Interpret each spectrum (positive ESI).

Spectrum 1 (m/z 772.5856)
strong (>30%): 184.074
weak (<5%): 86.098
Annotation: Likely formula C43H82NO8P ([M+H]+, ion C43H83NO8P+). Class: Glycerophospholipids. Confidence 0.99. RT = 2030 s Energy setting: 30.
Peak formulas, by exact mass: 184.074 C5H15NO4P+; 86.098 C5H12N+

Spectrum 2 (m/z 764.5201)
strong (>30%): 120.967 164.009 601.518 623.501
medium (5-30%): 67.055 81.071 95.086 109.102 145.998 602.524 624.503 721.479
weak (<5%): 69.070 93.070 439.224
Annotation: Likely formula C41H76NO8P ([M+Na]+, ion C41H76NNaO8P+). Class: Glycerophospholipids. Confidence 0.94. RT = 2040 s Energy setting: 30.
Peak formulas, by exact mass: 721.479 C39H71NaO8P+ loss of C2H5N; 623.501 C39H68NaO4+; 601.518 C37H70NaO4+; 439.224 C21H37NaO6P+; 164.009 C2H8NNaO4P+; 145.998 C2H6NNaO3P+; 109.102 C8H13+; 95.086 C7H11+; 93.070 C7H9+; 81.071 C6H9+; 69.070 C5H9+; 67.055 C5H7+

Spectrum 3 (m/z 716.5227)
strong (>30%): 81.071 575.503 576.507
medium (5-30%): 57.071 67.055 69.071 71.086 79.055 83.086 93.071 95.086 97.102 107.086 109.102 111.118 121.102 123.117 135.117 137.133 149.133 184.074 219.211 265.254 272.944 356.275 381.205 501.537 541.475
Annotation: Composition C39H75NO8P+; not identified further. Class: Glycerophospholipids. Confidence 1.00. RT = 2013 s Energy setting: 30.
Peak formulas, by exact mass: 575.503 C37H67O4+; 541.475 C33H66O3P+; 381.205 C17H34O7P+; 265.254 C18H33O+; 219.211 C16H27+; 184.074 C5H15NO4P+; 149.133 C11H17+; 137.133 C10H17+; 135.117 C10H15+; 123.117 C9H15+; 121.102 C9H13+; 111.118 C8H15+; 109.102 C8H13+; 107.086 C8H11+; 97.102 C7H13+; 95.086 C7H11+; 93.071 C7H9+; 83.086 C6H11+; 81.071 C6H9+; 79.055 C6H7+; 71.086 C5H11+; 69.071 C5H9+; 67.055 C5H7+; 57.071 C4H9+

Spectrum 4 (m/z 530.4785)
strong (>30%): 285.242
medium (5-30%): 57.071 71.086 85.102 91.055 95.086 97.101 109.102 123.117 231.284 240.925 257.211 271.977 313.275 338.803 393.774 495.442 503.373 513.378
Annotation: DG 14:0_14:0, C31H60O5, [M+NH4]+; diacylglycerol by its class-specific fragments. RT = 2057 s Energy setting: 30.
Peak formulas, by exact mass: 495.442 C31H59O4+ loss of H2O + NH3; 313.275 C19H37O3+; 285.242 C17H33O3+; 257.211 C15H29O3+; 123.117 C9H15+; 109.102 C8H13+; 97.101 C7H13+; 95.086 C7H11+; 91.055 C7H7+; 85.102 C6H13+; 71.086 C5H11+; 57.071 C4H9+

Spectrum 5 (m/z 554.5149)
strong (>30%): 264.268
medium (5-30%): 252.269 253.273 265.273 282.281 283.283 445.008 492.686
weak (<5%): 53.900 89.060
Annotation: Likely formula C34H67NO4 ([M+H]+, ion C34H68NO4+). Confidence 0.98. RT = 2020 s Energy setting: 30.
Peak formulas, by exact mass: 282.281 C18H36NO+; 264.268 C18H34N+; 252.269 C17H34N+

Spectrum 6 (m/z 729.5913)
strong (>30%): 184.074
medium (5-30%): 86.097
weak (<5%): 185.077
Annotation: sphingomyelin; SM 36:2;O2; C41H81N2O6P; [M+H]+. RT = 2024 s Energy setting: 30.
Peak formulas, by exact mass: 184.074 C5H15NO4P+; 86.097 C5H12N+

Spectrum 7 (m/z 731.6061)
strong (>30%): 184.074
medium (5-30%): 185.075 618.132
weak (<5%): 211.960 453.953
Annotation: SM 36:1;O2, C41H83N2O6P, [M+H]+; sphingomyelin by its class-specific fragments. Sum composition; the individual chains are not resolved. RT = 2044 s Energy setting: 30.
Peak formulas, by exact mass: 184.074 C5H15NO4P+

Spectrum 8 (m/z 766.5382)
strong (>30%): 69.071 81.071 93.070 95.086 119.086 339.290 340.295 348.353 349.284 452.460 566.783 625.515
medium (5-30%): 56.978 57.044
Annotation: [M+H]+ of PE 38:5, C43H76NO8P. Confidence 1.00. RT = 2022 s Energy setting: 30.
Peak formulas, by exact mass: 339.290 C21H39O3+; 119.086 C9H11+; 95.086 C7H11+; 93.070 C7H9+; 81.071 C6H9+; 69.071 C5H9+

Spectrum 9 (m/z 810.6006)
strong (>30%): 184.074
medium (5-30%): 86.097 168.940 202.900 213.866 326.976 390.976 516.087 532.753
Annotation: [M+H]+ of PC 38:4, C46H84NO8P (rule-based lipid annotation). RT = 2050 s Energy setting: 30.
Peak formulas, by exact mass: 184.074 C5H15NO4P+; 86.097 C5H12N+

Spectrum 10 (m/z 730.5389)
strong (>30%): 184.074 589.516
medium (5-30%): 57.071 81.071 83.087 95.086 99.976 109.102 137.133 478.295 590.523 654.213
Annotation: Composition C40H77NO8P+; not identified further. Class: Glycerophospholipids. Confidence 0.99. RT = 2061 s Energy setting: 30.
Peak formulas, by exact mass: 478.295 C23H45NO7P+; 184.074 C5H15NO4P+; 137.133 C10H17+; 109.102 C8H13+; 95.086 C7H11+; 81.071 C6H9+; 57.071 C4H9+

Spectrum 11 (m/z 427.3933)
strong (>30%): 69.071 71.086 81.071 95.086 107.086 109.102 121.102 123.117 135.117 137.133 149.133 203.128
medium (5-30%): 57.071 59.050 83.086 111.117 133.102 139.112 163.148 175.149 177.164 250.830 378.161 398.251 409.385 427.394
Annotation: Composition C30H51O+; not identified further. Confidence 1.00. RT = 2017 s Energy setting: 30.
Peak formulas, by exact mass: 427.394 precursor; 409.385 C30H49+ loss of H2O; 177.164 C13H21+; 175.149 C13H19+; 163.148 C12H19+; 149.133 C11H17+; 139.112 C9H15O+; 137.133 C10H17+; 135.117 C10H15+; 133.102 C10H13+; 123.117 C9H15+; 121.102 C9H13+; 111.117 C8H15+; 109.102 C8H13+; 107.086 C8H11+; 95.086 C7H11+; 83.086 C6H11+; 81.071 C6H9+; 71.086 C5H11+; 69.071 C5H9+; 59.050 C3H7O+; 57.071 C4H9+

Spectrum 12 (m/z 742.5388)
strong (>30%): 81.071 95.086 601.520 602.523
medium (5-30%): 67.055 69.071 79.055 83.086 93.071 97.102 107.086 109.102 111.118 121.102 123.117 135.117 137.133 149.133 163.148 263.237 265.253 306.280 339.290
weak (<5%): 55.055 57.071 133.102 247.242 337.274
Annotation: Level 3: PE 36:3 | C41H76NO8P | [M+H]+. RT = 2039 s Energy setting: 30.
Peak formulas, by exact mass: 601.520 C39H69O4+; 339.290 C21H39O3+; 337.274 C21H37O3+; 306.280 C20H36NO+; 265.253 C18H33O+; 263.237 C18H31O+; 247.242 C18H31+; 163.148 C12H19+; 149.133 C11H17+; 137.133 C10H17+; 135.117 C10H15+; 133.102 C10H13+; 123.117 C9H15+; 121.102 C9H13+; 111.118 C8H15+; 109.102 C8H13+; 107.086 C8H11+; 97.102 C7H13+; 95.086 C7H11+; 93.071 C7H9+; 83.086 C6H11+; 81.071 C6H9+; 79.055 C6H7+; 69.071 C5H9+; 67.055 C5H7+; 57.071 C4H9+; 55.055 C4H7+

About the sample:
Study organism: Reticulitermes speratus
Instrument: Q Exactive
This injection: organism: Reticulitermes speratus; tissue: Queen food; isolate: QF_MT552
